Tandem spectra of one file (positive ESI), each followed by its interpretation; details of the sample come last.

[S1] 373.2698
(86.0970,10)(C5H12N+) (100.1125,100)(C6H14N+) (132.1021,4)(C6H14NO2+) (146.1176,11)(C7H16NO2+) (182.1540,2) (228.1598,2) (373.2695,12)(C19H37N2O5+ (precursor))
ID: C19H37N2O5+; most likely C19H36N2O5 as [M+H]+. No structure assigned. (p = 0.93). It comes off at 5.8 min.

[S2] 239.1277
(85.0290,14)(C4H5O2+) (95.0860,18)(C7H11+) (97.0653,17)(C6H9O+) (105.0703,12)(C8H9+) (107.0860,16)(C8H11+) (109.0651,26)(C7H9O+) (109.1015,25)(C8H13+) (111.0444,18)(C6H7O2+) (111.0808,13)(C7H11O+) (119.0858,19)(C9H11+) (121.1014,14) (123.0806,26)(C8H11O+) (133.1012,22) (137.0961,36)(C9H13O+) (139.0754,18)(C8H11O2+) (155.1067,12)(C9H15O2+ (C4H4O2 lost)) (161.0961,30)(C11H13O+ (C2H6O3 lost)) (165.0910,23)(C10H13O2+ (C3H6O2 lost)) (175.1117,15)(C12H15O+ (CH2O2 + H2O lost)) (179.1066,100)(C11H15O2+ (C2H4O2 lost)) (181.0859,15)(C10H13O3+ (C3H6O lost)) (193.1224,25)(C12H17O2+ (CH2O2 lost)) (203.1068,15)(C13H15O2+ (2 H2O lost)) (207.0658,15) (207.1012,43)(C12H15O3+ (CH4O lost)) (221.1174,28)(C13H17O3+ (H2O lost)) (221.1528,18) (239.1265,44)(C13H19O4+ (precursor))
ID: Ion formula C13H19O4+; adduct and structure open. (p = 1.00). It comes off at 5.8 min.

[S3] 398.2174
(83.0861,5)(C6H11+) (107.0859,4) (149.0597,4)(C9H9O2+) (149.0961,4) (151.0753,4) (191.0702,21)(C11H11O3+) (193.0859,3) (219.0654,5) (219.1009,5)(C13H15O3+) (233.1171,5)(C14H17O3+) (245.1168,4) (257.1533,5)(C17H21O2+) (259.1325,8) (261.1122,7) (261.1483,11)(C16H21O3+) (267.1381,3) (275.1640,4) (277.1429,5)(C16H21O4+) (285.1479,9)(C18H21O3+) (287.1276,21)(C17H19O4+) (303.1587,72)(C18H23O4+ (C2H9NO3 lost)) (305.1378,7)(C17H21O5+ (C3H11NO2 lost)) (317.1745,4) (327.1586,4)(C20H23O4+ (H9NO3 lost)) (345.1694,100)(C20H25O5+ (2 H2O + NH3 lost)) (363.1436,5) (363.1803,66)(C20H27O6+ (H2O + NH3 lost)) (381.1524,3)
ID: C20H32NO7+; most likely C20H28O7 as [M+NH4]+. No structure assigned. (p = 0.98). It comes off at 5.8 min.

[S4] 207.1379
(85.0290,14)(C4H5O2+) (91.0547,8)(C7H7+) (105.0703,17)(C8H9+) (107.0859,9)(C8H11+) (109.0651,8)(C7H9O+ (C6H10O lost)) (119.0858,21)(C9H11+ (C4H8O2 lost)) (121.1014,9) (123.0807,9)(C8H11O+ (C5H8O lost)) (123.1170,12)(C9H15+ (C4H4O2 lost)) (133.0649,9)(C9H9O+ (C4H10O lost)) (133.1013,14) (143.0855,10)(C11H11+ (C2H8O2 lost)) (145.1012,8) (147.0805,22)(C10H11O+ (C3H8O lost)) (147.1169,14)(C11H15+ (C2H4O2 lost)) (149.0961,19)(C10H13O+ (C3H6O lost)) (151.0753,9)(C9H11O2+ (C4H8 lost)) (161.0961,20)(C11H13O+ (C2H6O lost)) (161.1325,11)(C12H17+ (CH2O2 lost)) (163.1117,20)(C11H15O+ (C2H4O lost)) (165.0910,9)(C10H13O2+ (C3H6 lost)) (175.0390,18) (179.1066,24)(C11H15O2+ (C2H4 lost)) (189.0546,10) (189.0911,13) (189.1273,29)(C13H17O+ (H2O lost)) (193.0496,12) (207.1379,100)(C13H19O2+ (precursor))
ID: Ion formula C13H19O2+; adduct and structure open. (p = 1.00). It comes off at 5.8 min.

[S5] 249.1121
(95.0496,94)(C6H7O+) (105.0703,31)(C8H9+) (107.0859,33)(C8H11+) (109.1015,31)(C8H13+) (113.0600,55)(C6H9O2+) (119.0858,78)(C9H11+) (121.1014,37) (133.1013,55) (135.0805,46) (137.0961,43)(C9H13O+) (147.0805,42)(C10H11O+) (149.0962,67)(C10H13O+) (161.0961,53)(C11H13O+ (C3H4O3 lost)) (165.0547,52)(C9H9O3+ (C5H8O lost)) (165.0910,45)(C10H13O2+ (C4H4O2 lost)) (175.0754,32)(C11H11O2+ (C3H6O2 lost)) (185.1324,26) (189.0910,37)(C12H13O2+ (C2H4O2 lost)) (189.1273,57) (193.0497,33)(C10H9O4+ (C4H8 lost)) (203.1066,32)(C13H15O2+ (CH2O2 lost)) (203.1431,49) (213.1273,28) (221.1176,33)(C13H17O3+ (CO lost)) (221.1532,46) (231.1015,33)(C14H15O3+ (H2O lost)) (231.1377,75) (249.1119,100)(C14H17O4+ (precursor))
ID: Ion formula C14H17O4+; adduct and structure open. (p = 0.99). It comes off at 5.8 min.

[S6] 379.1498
(86.0969,2) (194.0810,2) (199.0870,3)(C12H11N2O+) (217.0975,10)(C12H13N2O2+) (241.0972,16)(C14H13N2O2+) (243.1140,3)(C14H15N2O2+) (245.0924,9)(C13H13N2O3+) (249.1234,8)(C13H17N2O3+) (254.1021,9)(C12H16NO5+) (259.1078,19)(C14H15N2O3+) (270.0759,2) (273.1231,22)(C15H17N2O3+) (277.1181,7)(C14H17N2O4+) (287.1022,3)(C15H15N2O4+ (C3H8O3 lost)) (291.1337,61)(C15H19N2O4+ (C3H4O3 lost)) (301.1173,7) (303.1337,3)(C16H19N2O4+ (C2H4O3 lost)) (304.1178,4)(C16H18NO5+ (C2H5NO2 lost)) (305.1126,7)(C15H17N2O5+ (C3H6O2 lost)) (309.1441,7)(C15H21N2O5+ (C3H2O2 lost)) (319.1281,11) (330.0971,3)(C17H16NO6+ (CH7NO lost)) (333.1408,3) (337.1389,2) (347.1219,3) (351.1548,25)(C17H23N2O6+ (CO lost)) (361.1647,2) (379.1489,100)(C18H23N2O7+ (precursor))
ID: Ion formula probably C18H23N2O7+. (p = 0.89). It comes off at 5.8 min.

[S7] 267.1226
(95.0496,9)(C6H7O+) (107.0858,4)(C8H11+) (119.0857,6)(C9H11+) (121.1013,4) (123.0806,4)(C8H11O+) (133.1012,6) (137.0597,5)(C8H9O2+) (145.1012,4) (147.0804,4)(C10H11O+) (149.0960,4)(C10H13O+) (161.0960,9)(C11H13O+) (165.0546,14)(C9H9O3+) (165.0910,6)(C10H13O2+) (175.1117,4)(C12H15O+ (C2H4O4 lost)) (189.0909,9)(C12H13O2+ (C2H6O3 lost)) (189.1272,5)(C13H17O+ (CH2O4 lost)) (193.0495,16)(C10H9O4+ (C4H10O lost)) (203.1066,9)(C13H15O2+ (CH2O2 + H2O lost)) (203.1430,4) (207.1014,8)(C12H15O3+ (C2H4O2 lost)) (211.0600,4)(C10H11O5+ (C4H8 lost)) (221.1172,17)(C13H17O3+ (CH2O2 lost)) (221.1514,4) (231.1016,12)(C14H15O3+ (2 H2O lost)) (231.1370,5) (249.1120,100)(C14H17O4+ (H2O lost)) (249.1480,9) (267.1225,42)(C14H19O5+ (precursor))
ID: C14H19O5+; most likely C14H18O5 as [M+H]+. No structure assigned. (p = 0.90). It comes off at 5.8 min.

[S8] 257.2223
(85.0653,6)(C5H9O+) (99.0808,2) (109.0650,2) (114.0915,2) (119.0856,2) (123.0805,4) (133.1012,2) (135.1168,3) (141.0546,2) (155.1542,3) (156.1382,99)(C9H18NO+) (161.0960,2) (163.1116,2) (173.1647,100)(C9H21N2O+ (C5H8O lost)) (175.1480,3) (179.1067,3) (179.1429,2) (221.1534,4) (257.2220,33)(C14H29N2O2+ (precursor))
ID: C14H29N2O2+; most likely C14H28N2O2 as [M+H]+. No structure assigned. (p = 0.97). It comes off at 5.8 min.
Possible structures for C14H28N2O2 [M+H]+ (probability): 3-methyl-N-[4-(3-methylbutanoylamino)butyl]butanamide, CC(C)CC(=O)NCCCCNC(=O)CC(C)C: 10% | not listed: 90%

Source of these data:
Source given for the study: environmental samples
Acquired on: Q Exactive
Sample metadata: material: seawater dissolved organic matter; method: DDA acquisition, positive mode
Title: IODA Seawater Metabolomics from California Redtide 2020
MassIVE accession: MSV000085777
